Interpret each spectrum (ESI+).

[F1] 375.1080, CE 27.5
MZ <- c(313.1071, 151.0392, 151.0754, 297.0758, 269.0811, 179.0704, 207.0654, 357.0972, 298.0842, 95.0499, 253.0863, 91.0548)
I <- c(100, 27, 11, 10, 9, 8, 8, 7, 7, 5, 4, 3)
assignment <- c("C18H17O5+ (loss of CH2O3)", "C8H7O3+", "C9H11O2+", "C17H13O5+ (loss of C2H6O3)", "C16H13O4+ (loss of C3H6O4)", "C10H11O3+ (loss of C9H8O5)", "C11H11O4+ (loss of C8H8O4)", "C19H17O7+ (loss of H2O)", NA, "C6H7O+", NA, NA)
Annotation: Likely formula C19H18O8 ([M+H]+, ion C19H19O8+).

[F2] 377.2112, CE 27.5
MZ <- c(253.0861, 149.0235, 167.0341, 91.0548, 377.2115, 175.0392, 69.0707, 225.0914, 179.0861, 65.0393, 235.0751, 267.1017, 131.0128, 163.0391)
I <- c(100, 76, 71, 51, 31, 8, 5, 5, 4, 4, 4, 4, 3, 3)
assignment <- c("C16H13O3+ (loss of C9H16)", "C8H5O3+", NA, "C7H7+", "C25H29O3+ precursor", "C10H7O3+", "C5H9+", "C15H13O2+ (loss of C10H16O)", "C14H11+ (loss of C11H18O3)", NA, NA, NA, NA, NA)
Annotation: Likely formula C25H28O3 ([M+H]+, ion C25H29O3+).
Ranked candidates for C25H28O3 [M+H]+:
- CC(C)=CCCC(C)=CCc1c(O)ccc(C(=O)C=Cc2ccccc2)c1O, p=18%
- CC(C)=CCCC(C)=CCc1cc2c(cc1O)OC(c1ccccc1)CC2=O, p=13%
- CC(C)=CCCC(C)=CCc1c(O)ccc2c1OC(c1ccccc1)CC2=O (in silico), p=9%
- none of these, p=60%

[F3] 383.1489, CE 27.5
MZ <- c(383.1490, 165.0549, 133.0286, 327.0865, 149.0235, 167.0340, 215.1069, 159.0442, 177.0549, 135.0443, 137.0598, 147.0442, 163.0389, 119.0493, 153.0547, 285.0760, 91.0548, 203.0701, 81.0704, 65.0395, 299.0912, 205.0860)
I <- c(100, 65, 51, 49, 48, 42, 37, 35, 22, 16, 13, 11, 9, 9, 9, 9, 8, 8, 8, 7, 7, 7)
assignment <- c("C22H23O6+ precursor", "C9H9O3+", "C8H5O2+", "C18H15O6+ (loss of C4H8)", "C8H5O3+", "C8H7O4+", "C14H15O2+ (loss of C8H8O4)", "C10H7O2+", "C10H9O3+", "C8H7O2+", "C8H9O2+", "C9H7O2+", "C9H7O3+", "C8H7O+", "C8H9O3+", "C16H13O5+ (loss of C6H10O)", "C7H7+", "C12H11O3+ (loss of C10H12O3)", "C6H9+", "C5H5+", "C17H15O5+ (loss of C5H8O)", "C12H13O3+ (loss of C10H10O3)")
Annotation: Likely formula C22H22O6 ([M+H]+, ion C22H23O6+). Likely class: Isoflavonoids.
Ranked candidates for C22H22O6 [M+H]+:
- COc1cc2c(cc1O)OCC1Oc3c(ccc(O)c3CC=C(C)C)C(=O)C21, p=28%
- COc1cc2c(cc1O)C1C(=O)c3ccc(O)c(CC=C(C)C)c3OC1CO2 (in silico), p=6%
- none of these, p=66%

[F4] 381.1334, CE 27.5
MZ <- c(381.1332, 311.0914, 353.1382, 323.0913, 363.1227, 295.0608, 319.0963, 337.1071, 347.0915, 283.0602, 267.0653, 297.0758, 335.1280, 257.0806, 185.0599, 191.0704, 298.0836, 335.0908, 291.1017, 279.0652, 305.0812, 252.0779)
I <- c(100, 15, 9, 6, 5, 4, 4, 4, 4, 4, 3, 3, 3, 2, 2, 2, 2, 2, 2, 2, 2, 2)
assignment <- c("C22H21O6+ precursor", "C18H15O5+ (loss of C4H6O)", "C21H21O5+ (loss of CO)", "C19H15O5+ (loss of C3H6O)", "C22H19O5+ (loss of H2O)", "C17H11O5+ (loss of C5H10O)", "C20H15O4+ (loss of C2H6O2)", "C20H17O5+ (loss of C2H4O)", "C21H15O5+ (loss of CH6O)", "C16H11O5+ (loss of C6H10O)", "C16H11O4+ (loss of C6H10O2)", "C17H13O5+ (loss of C5H8O)", "C21H19O4+ (loss of CH2O2)", "C15H13O4+ (loss of C7H8O2)", "C12H9O2+ (loss of C10H12O4)", "C11H11O3+ (loss of C11H10O3)", "C17H14O5+•", NA, "C19H15O3+ (loss of C3H6O3)", "C17H11O4+ (loss of C5H10O2)", "C19H13O4+ (loss of C3H8O2)", "C16H12O3+•")
Annotation: The ion is C22H21O6+.

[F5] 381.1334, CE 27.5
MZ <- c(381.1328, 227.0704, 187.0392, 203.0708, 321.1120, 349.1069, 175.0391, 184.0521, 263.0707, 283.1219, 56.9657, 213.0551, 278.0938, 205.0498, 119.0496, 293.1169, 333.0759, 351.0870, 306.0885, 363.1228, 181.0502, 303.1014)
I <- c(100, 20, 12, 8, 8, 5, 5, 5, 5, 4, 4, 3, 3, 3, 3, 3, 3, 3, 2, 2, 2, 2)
assignment <- c("C22H21O6+ precursor", "C14H11O3+ (loss of C8H10O3)", "C11H7O3+ (loss of C11H14O3)", "C12H11O3+ (loss of C10H10O3)", "C20H17O4+ (loss of C2H4O2)", "C21H17O5+ (loss of CH4O)", "C10H7O3+", "C12H8O2+•", "C17H11O3+ (loss of C5H10O3)", NA, NA, "C13H9O3+ (loss of C9H12O3)", "C18H14O3+•", "C11H9O4+ (loss of C11H12O2)", "C8H7O+", "C19H17O3+ (loss of C3H4O3)", "C20H13O5+ (loss of C2H8O)", "C20H15O6+ (loss of C2H6)", "C19H14O4+•", "C22H19O5+ (loss of H2O)", "C9H9O4+", "C20H15O3+ (loss of C2H6O3)")
Annotation: The ion is C22H21O6+.

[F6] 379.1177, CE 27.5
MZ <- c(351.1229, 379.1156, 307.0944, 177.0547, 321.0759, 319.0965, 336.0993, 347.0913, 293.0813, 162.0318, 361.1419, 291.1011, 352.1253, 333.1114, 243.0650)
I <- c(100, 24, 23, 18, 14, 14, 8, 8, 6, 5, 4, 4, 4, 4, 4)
assignment <- c("C21H19O5+ (loss of CO)", "C22H19O6+ precursor", NA, "C10H9O3+", "C19H13O5+ (loss of C3H6O)", "C20H15O4+ (loss of C2H4O2)", NA, "C21H15O5+ (loss of CH4O)", "C18H13O4+ (loss of C4H6O2)", NA, NA, "C19H15O3+ (loss of C3H4O3)", NA, NA, "C14H11O4+ (loss of C8H8O2)")
Annotation: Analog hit: Tephrosin | COc1cc2c(cc1OC)C1(O)C(=O)c3ccc4c(c3OC1CO2)C=CC(C)(C)O4 | [M+H-H2O]+ | delta -14.0157 | -CH2. That gives C22H19O6+. The scaffold is a hypothesis.

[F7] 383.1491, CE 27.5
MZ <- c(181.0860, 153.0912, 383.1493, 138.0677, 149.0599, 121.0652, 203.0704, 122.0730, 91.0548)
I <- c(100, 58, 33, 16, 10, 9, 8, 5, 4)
assignment <- c("C10H13O3+", "C9H13O2+", "C22H23O6+ precursor", "C8H10O2+•", "C9H9O2+", "C8H9O+", "C12H11O3+ (loss of C10H12O3)", NA, NA)
Annotation: Best ion formula, uncertain: C22H23O6+.

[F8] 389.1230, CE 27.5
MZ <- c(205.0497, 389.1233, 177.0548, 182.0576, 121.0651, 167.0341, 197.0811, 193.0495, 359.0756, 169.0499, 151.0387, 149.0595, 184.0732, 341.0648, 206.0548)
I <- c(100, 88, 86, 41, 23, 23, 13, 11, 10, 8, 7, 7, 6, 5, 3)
assignment <- c("C11H9O4+ (loss of C9H12O4)", "C20H21O8+ precursor", "C10H9O3+", "C9H10O4+•", "C8H9O+", "C8H7O4+", "C10H13O4+ (loss of C10H8O4)", "C10H9O4+ (loss of C10H12O4)", NA, "C8H9O4+", "C8H7O3+", "C9H9O2+", NA, NA, NA)
Annotation: The ion is C20H21O8+.

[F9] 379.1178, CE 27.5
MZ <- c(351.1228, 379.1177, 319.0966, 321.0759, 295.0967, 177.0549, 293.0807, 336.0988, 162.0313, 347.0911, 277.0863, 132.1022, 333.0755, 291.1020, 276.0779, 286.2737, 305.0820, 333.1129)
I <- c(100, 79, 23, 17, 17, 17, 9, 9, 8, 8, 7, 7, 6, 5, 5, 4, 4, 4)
assignment <- c("C21H19O5+ (loss of CO)", "C22H19O6+ precursor", "C20H15O4+ (loss of C2H4O2)", "C19H13O5+ (loss of C3H6O)", NA, "C10H9O3+", "C18H13O4+ (loss of C4H6O2)", NA, NA, "C21H15O5+ (loss of CH4O)", "C18H13O3+ (loss of C4H6O3)", NA, "C20H13O5+ (loss of C2H6O)", "C19H15O3+ (loss of C3H4O3)", NA, NA, "C19H13O4+ (loss of C3H6O2)", "C21H17O4+ (loss of CH2O2)")
Annotation: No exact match. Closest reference: Tephrosin, COc1cc2c(cc1OC)C1(O)C(=O)c3ccc4c(c3OC1CO2)C=CC(C)(C)O4 ([M+H-H2O]+ 393.1333), shifted by -14.0157 (-CH2). That gives C22H19O6+. The scaffold is a hypothesis.

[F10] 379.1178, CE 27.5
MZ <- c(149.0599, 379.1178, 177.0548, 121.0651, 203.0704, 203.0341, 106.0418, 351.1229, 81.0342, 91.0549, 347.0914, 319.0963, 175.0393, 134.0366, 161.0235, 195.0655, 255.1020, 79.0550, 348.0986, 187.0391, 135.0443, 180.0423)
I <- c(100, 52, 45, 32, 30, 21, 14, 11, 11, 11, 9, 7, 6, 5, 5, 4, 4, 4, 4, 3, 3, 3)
assignment <- c("C9H9O2+", "C22H19O6+ precursor", "C10H9O3+", "C8H9O+", "C12H11O3+ (loss of C10H8O3)", "C11H7O4+ (loss of C11H12O2)", "C7H6O+•", "C21H19O5+ (loss of CO)", "C5H5O+", "C7H7+", "C21H15O5+ (loss of CH4O)", "C20H15O4+ (loss of C2H4O2)", "C10H7O3+", NA, "C9H5O3+", "C10H11O4+ (loss of C12H8O2)", "C16H15O3+ (loss of C6H4O3)", NA, NA, NA, NA, NA)
Annotation: The ion is C22H19O6+.

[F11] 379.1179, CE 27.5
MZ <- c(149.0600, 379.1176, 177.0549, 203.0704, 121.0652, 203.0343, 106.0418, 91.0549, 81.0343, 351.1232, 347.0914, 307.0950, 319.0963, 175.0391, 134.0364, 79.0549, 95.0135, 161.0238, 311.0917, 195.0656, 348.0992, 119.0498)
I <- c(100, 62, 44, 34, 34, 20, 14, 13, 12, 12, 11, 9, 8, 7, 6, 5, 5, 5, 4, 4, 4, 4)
assignment <- c("C9H9O2+", "C22H19O6+ precursor", "C10H9O3+", "C12H11O3+ (loss of C10H8O3)", "C8H9O+", "C11H7O4+ (loss of C11H12O2)", "C7H6O+•", "C7H7+", "C5H5O+", "C21H19O5+ (loss of CO)", "C21H15O5+ (loss of CH4O)", NA, "C20H15O4+ (loss of C2H4O2)", "C10H7O3+", NA, "C6H7+", "C5H3O2+", "C9H5O3+", "C18H15O5+ (loss of C4H4O)", "C10H11O4+ (loss of C12H8O2)", NA, NA)
Annotation: The ion is C22H19O6+.

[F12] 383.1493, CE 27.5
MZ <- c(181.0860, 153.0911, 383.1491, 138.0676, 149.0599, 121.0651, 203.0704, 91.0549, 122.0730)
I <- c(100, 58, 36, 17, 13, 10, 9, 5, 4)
assignment <- c("C10H13O3+", "C9H13O2+", "C22H23O6+ precursor", "C8H10O2+•", "C9H9O2+", "C8H9O+", "C12H11O3+ (loss of C10H12O3)", "C7H7+", NA)
Annotation: Best ion formula, uncertain: C22H23O6+.

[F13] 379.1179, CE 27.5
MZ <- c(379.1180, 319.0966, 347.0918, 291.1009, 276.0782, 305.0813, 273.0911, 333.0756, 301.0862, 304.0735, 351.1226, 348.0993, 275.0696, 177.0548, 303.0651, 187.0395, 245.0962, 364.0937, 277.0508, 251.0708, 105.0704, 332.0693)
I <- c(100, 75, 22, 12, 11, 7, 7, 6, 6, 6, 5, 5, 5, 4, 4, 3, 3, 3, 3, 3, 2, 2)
assignment <- c("C22H19O6+ precursor", "C20H15O4+ (loss of C2H4O2)", "C21H15O5+ (loss of CH4O)", NA, "C18H12O3+•", "C19H13O4+ (loss of C3H6O2)", "C19H13O2+ (loss of C3H6O4)", "C20H13O5+ (loss of C2H6O)", "C20H13O3+ (loss of C2H6O3)", NA, "C21H19O5+ (loss of CO)", NA, NA, "C10H9O3+", "C19H11O4+ (loss of C3H8O2)", "C11H7O3+ (loss of C11H12O3)", "C18H13O+ (loss of C4H6O5)", NA, "C17H9O4+ (loss of C5H10O2)", NA, NA, NA)
Annotation: The ion is C22H19O6+. Likely class: Isoflavonoids.

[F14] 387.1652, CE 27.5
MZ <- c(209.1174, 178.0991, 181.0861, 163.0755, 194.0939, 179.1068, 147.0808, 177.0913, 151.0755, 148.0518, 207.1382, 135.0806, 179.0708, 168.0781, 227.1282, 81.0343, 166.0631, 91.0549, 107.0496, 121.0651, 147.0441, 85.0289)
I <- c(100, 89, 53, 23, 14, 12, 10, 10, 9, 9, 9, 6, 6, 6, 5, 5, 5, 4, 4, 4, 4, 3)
assignment <- c("C12H17O3+ (loss of C6H10O6)", "C11H14O2+•", "C10H13O3+", "C10H11O2+", "C11H14O3+•", "C11H15O2+", "C10H11O+", "C11H13O2+", "C9H11O2+", NA, "C13H19O2+ (loss of C5H8O7)", "C9H11O+", "C10H11O3+", NA, "C12H19O4+ (loss of C6H8O5)", "C5H5O+", NA, "C7H7+", "C7H7O+", NA, NA, NA)
Annotation: Likely formula C18H26O9 ([M+H]+, ion C18H27O9+).

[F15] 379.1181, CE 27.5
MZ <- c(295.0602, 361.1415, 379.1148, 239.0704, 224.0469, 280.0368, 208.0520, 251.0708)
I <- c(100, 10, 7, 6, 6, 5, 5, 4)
assignment <- c("C17H11O5+ (loss of C5H8O)", NA, "C22H19O6+ precursor", "C15H11O3+ (loss of C7H8O3)", NA, NA, NA, "C16H11O3+ (loss of C6H8O3)")
Annotation: Best ion formula, uncertain: C22H19O6+.

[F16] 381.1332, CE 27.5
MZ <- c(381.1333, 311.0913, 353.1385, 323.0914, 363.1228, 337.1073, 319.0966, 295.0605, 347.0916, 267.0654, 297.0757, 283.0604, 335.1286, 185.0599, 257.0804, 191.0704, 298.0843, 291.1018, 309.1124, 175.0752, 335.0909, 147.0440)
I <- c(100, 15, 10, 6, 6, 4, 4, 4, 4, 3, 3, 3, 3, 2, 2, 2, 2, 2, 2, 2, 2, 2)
assignment <- c("C22H21O6+ precursor", "C18H15O5+ (loss of C4H6O)", "C21H21O5+ (loss of CO)", "C19H15O5+ (loss of C3H6O)", "C22H19O5+ (loss of H2O)", "C20H17O5+ (loss of C2H4O)", "C20H15O4+ (loss of C2H6O2)", "C17H11O5+ (loss of C5H10O)", "C21H15O5+ (loss of CH6O)", "C16H11O4+ (loss of C6H10O2)", "C17H13O5+ (loss of C5H8O)", "C16H11O5+ (loss of C6H10O)", "C21H19O4+ (loss of CH2O2)", "C12H9O2+ (loss of C10H12O4)", "C15H13O4+ (loss of C7H8O2)", "C11H11O3+ (loss of C11H10O3)", "C17H14O5+•", "C19H15O3+ (loss of C3H6O3)", "C19H17O4+ (loss of C3H4O2)", "C11H11O2+", "C20H15O5+ (loss of C2H6O)", "C9H7O2+")
Annotation: The ion is C22H21O6+.

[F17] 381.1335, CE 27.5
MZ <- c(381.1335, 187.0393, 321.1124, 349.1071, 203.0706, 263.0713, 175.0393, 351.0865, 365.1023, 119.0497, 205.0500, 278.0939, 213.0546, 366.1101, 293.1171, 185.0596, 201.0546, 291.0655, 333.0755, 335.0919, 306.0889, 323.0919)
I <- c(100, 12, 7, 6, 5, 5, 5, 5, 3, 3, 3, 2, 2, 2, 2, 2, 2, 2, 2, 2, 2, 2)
assignment <- c("C22H21O6+ precursor", "C11H7O3+ (loss of C11H14O3)", "C20H17O4+ (loss of C2H4O2)", "C21H17O5+ (loss of CH4O)", "C12H11O3+ (loss of C10H10O3)", "C17H11O3+ (loss of C5H10O3)", "C10H7O3+", "C20H15O6+ (loss of C2H6)", "C21H17O6+ (loss of CH4)", "C8H7O+", "C11H9O4+ (loss of C11H12O2)", "C18H14O3+•", "C13H9O3+ (loss of C9H12O3)", "C21H18O6+•", "C19H17O3+ (loss of C3H4O3)", "C12H9O2+ (loss of C10H12O4)", "C12H9O3+ (loss of C10H12O3)", "C18H11O4+ (loss of C4H10O2)", "C20H13O5+ (loss of C2H8O)", "C20H15O5+ (loss of C2H6O)", "C19H14O4+•", "C19H15O5+ (loss of C3H6O)")
Annotation: The ion is C22H21O6+. Likely class: Isoflavonoids.

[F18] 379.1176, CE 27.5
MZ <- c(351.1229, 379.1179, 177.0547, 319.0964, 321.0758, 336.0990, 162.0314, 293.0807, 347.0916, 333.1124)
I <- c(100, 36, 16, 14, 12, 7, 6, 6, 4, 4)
assignment <- c("C21H19O5+ (loss of CO)", "C22H19O6+ precursor", "C10H9O3+", "C20H15O4+ (loss of C2H4O2)", "C19H13O5+ (loss of C3H6O)", NA, NA, "C18H13O4+ (loss of C4H6O2)", "C21H15O5+ (loss of CH4O)", "C21H17O4+ (loss of CH2O2)")
Annotation: Level 3: related to the [M+H-H2O]+ ion of Tephrosin, COc1cc2c(cc1OC)C1(O)C(=O)c3ccc4c(c3OC1CO2)C=CC(C)(C)O4, with -CH2 (-14.0157 Da). Ion formula C22H19O6+. Treat the relationship as a lead only.

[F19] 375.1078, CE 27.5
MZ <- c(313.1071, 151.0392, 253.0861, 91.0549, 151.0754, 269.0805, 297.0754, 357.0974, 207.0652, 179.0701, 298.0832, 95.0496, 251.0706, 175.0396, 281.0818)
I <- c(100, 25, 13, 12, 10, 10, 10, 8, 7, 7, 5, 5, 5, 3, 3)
assignment <- c("C18H17O5+ (loss of CH2O3)", "C8H7O3+", "C16H13O3+ (loss of C3H6O5)", "C7H7+", "C9H11O2+", "C16H13O4+ (loss of C3H6O4)", "C17H13O5+ (loss of C2H6O3)", "C19H17O7+ (loss of H2O)", "C11H11O4+ (loss of C8H8O4)", "C10H11O3+ (loss of C9H8O5)", NA, "C6H7O+", "C16H11O3+ (loss of C3H8O5)", NA, NA)
Annotation: Likely formula C19H18O8 ([M+H]+, ion C19H19O8+).

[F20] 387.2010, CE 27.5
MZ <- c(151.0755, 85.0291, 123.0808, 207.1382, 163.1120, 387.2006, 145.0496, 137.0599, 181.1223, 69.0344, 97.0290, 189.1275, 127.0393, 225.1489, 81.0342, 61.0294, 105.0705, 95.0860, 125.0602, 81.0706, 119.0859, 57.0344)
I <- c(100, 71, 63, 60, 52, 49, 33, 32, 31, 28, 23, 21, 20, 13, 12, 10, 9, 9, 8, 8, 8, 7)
assignment <- c("C9H11O2+", "C4H5O2+", "C8H11O+", "C13H19O2+ (loss of C6H12O6)", "C11H15O+", "C19H31O8+ precursor", "C6H9O4+", "C8H9O2+", "C11H17O2+", "C4H5O+", "C5H5O2+", "C13H17O+ (loss of C6H14O7)", "C6H7O3+", "C13H21O3+ (loss of C6H10O5)", "C5H5O+", "C2H5O2+", "C8H9+", "C7H11+", "C7H9O2+", "C6H9+", "C9H11+", "C3H5O+")
Annotation: The ion is C19H31O8+.

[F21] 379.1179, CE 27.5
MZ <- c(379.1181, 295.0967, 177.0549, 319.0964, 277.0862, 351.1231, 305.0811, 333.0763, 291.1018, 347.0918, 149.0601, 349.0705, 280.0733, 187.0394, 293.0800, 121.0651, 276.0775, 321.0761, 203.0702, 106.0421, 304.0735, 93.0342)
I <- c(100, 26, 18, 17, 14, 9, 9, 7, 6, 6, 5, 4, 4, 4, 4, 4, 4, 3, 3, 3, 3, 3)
assignment <- c("C22H19O6+ precursor", "C18H15O4+ (loss of C4H4O2)", "C10H9O3+", "C20H15O4+ (loss of C2H4O2)", "C18H13O3+ (loss of C4H6O3)", "C21H19O5+ (loss of CO)", "C19H13O4+ (loss of C3H6O2)", "C20H13O5+ (loss of C2H6O)", "C19H15O3+ (loss of C3H4O3)", "C21H15O5+ (loss of CH4O)", "C9H9O2+", "C20H13O6+ (loss of C2H6)", "C17H12O4+•", "C11H7O3+ (loss of C11H12O3)", NA, "C8H9O+", "C18H12O3+•", "C19H13O5+ (loss of C3H6O)", "C12H11O3+ (loss of C10H8O3)", "C7H6O+•", "C19H12O4+•", "C6H5O+")
Annotation: The ion is C22H19O6+.

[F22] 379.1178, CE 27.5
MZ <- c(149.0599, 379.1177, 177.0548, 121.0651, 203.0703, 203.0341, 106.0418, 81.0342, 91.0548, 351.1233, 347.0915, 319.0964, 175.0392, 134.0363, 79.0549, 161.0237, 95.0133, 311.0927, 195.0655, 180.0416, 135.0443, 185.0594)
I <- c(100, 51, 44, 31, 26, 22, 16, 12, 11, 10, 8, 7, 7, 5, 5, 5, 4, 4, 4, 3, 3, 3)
assignment <- c("C9H9O2+", "C22H19O6+ precursor", "C10H9O3+", "C8H9O+", "C12H11O3+ (loss of C10H8O3)", "C11H7O4+ (loss of C11H12O2)", "C7H6O+•", "C5H5O+", "C7H7+", "C21H19O5+ (loss of CO)", "C21H15O5+ (loss of CH4O)", "C20H15O4+ (loss of C2H4O2)", "C10H7O3+", NA, "C6H7+", "C9H5O3+", "C5H3O2+", NA, NA, NA, NA, NA)
Annotation: The ion is C22H19O6+.

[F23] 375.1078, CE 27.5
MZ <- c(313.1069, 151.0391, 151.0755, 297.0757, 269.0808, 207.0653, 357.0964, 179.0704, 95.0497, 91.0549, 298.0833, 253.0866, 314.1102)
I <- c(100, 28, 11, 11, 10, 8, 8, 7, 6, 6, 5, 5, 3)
assignment <- c("C18H17O5+ (loss of CH2O3)", "C8H7O3+", "C9H11O2+", "C17H13O5+ (loss of C2H6O3)", "C16H13O4+ (loss of C3H6O4)", "C11H11O4+ (loss of C8H8O4)", "C19H17O7+ (loss of H2O)", "C10H11O3+ (loss of C9H8O5)", "C6H7O+", "C7H7+", NA, "C16H13O3+ (loss of C3H6O5)", NA)
Annotation: Likely formula C19H18O8 ([M+H]+, ion C19H19O8+).

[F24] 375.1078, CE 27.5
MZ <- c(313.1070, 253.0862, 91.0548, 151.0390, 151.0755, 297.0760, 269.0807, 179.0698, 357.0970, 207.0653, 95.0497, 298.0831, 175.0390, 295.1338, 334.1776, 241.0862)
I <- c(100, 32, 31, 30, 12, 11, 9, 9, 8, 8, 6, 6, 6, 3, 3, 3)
assignment <- c("C18H17O5+ (loss of CH2O3)", "C16H13O3+ (loss of C3H6O5)", "C7H7+", "C8H7O3+", "C9H11O2+", "C17H13O5+ (loss of C2H6O3)", "C16H13O4+ (loss of C3H6O4)", "C10H11O3+ (loss of C9H8O5)", "C19H17O7+ (loss of H2O)", "C11H11O4+ (loss of C8H8O4)", "C6H7O+", NA, "C10H7O3+", NA, NA, NA)
Annotation: Likely formula C19H18O8 ([M+H]+, ion C19H19O8+).

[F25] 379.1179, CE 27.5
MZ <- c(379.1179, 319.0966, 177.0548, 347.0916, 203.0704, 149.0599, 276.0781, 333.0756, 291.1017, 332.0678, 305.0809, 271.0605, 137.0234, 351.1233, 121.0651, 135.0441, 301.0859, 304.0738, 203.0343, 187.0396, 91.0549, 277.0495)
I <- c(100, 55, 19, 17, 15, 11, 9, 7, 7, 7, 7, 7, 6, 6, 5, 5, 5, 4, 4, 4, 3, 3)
assignment <- c("C22H19O6+ precursor", "C20H15O4+ (loss of C2H4O2)", "C10H9O3+", "C21H15O5+ (loss of CH4O)", "C12H11O3+ (loss of C10H8O3)", "C9H9O2+", "C18H12O3+•", "C20H13O5+ (loss of C2H6O)", "C19H15O3+ (loss of C3H4O3)", "C20H12O5+•", "C19H13O4+ (loss of C3H6O2)", "C15H11O5+ (loss of C7H8O)", "C7H5O3+", "C21H19O5+ (loss of CO)", "C8H9O+", "C8H7O2+", "C20H13O3+ (loss of C2H6O3)", NA, "C11H7O4+ (loss of C11H12O2)", "C11H7O3+ (loss of C11H12O3)", "C7H7+", "C17H9O4+ (loss of C5H10O2)")
Annotation: The ion is C22H19O6+. Likely class: Isoflavonoids.

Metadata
Source given for the study: Amorpha fruticosa
Instrument: Q Exactive
Title: Reference metabolome of Amorpha fruticosa, several tissues, redundant spectra removed
